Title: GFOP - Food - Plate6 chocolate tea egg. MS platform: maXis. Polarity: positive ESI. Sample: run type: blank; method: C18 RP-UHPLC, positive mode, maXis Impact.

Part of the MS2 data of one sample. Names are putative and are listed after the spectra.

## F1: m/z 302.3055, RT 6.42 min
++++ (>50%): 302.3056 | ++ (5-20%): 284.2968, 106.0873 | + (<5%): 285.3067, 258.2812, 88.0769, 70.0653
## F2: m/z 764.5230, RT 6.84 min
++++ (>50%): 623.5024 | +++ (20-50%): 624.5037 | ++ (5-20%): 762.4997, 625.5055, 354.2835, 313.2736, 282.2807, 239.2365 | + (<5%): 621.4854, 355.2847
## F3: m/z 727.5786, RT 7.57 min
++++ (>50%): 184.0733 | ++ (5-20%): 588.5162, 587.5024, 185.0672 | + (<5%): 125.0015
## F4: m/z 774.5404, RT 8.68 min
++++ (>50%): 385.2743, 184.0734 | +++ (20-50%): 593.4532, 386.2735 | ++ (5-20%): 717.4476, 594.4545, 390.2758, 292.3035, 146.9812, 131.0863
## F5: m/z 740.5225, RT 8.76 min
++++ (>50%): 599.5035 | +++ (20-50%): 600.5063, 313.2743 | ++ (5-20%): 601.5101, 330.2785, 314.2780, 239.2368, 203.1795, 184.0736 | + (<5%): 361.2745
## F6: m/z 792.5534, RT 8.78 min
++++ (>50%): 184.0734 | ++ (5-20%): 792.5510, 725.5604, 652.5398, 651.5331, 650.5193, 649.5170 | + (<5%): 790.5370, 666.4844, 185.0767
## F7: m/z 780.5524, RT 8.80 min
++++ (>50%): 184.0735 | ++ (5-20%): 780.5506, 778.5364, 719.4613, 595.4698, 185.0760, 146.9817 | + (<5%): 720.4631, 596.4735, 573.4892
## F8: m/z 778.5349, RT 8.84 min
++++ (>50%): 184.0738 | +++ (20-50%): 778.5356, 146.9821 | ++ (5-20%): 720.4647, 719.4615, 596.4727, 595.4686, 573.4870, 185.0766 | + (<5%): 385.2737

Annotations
F1 (302.3055): Composition C18H40NO2+; not identified further.
F2 (764.5230): Level 3: PE 38:6 | C43H74NO8P | [M+H]+. Only the total of carbons and double bonds is known.
F3 (727.5786): Level 3: SM 36:3;O2 | C41H79N2O6P | [M+H]+. Only the total of carbons and double bonds is known.
F4 (774.5404): Composition C45H77NO7P+; not identified further. Class: Glycerophospholipids.
F5 (740.5225): Composition C41H75NO8P+; not identified further. Class: Glycerophospholipids.
F6 (792.5534): Composition C45H79NO8P+; not identified further. Class: Glycerophospholipids.
F7 (780.5524): Ion C44H79NO8P+, likely [M+H]+ of C44H78NO8P; structure open. Class: Glycerophospholipids.
F8 (778.5349): Lipid PC 36:6 (C44H76NO8P, [M+H]+); chains and positions are not fixed.
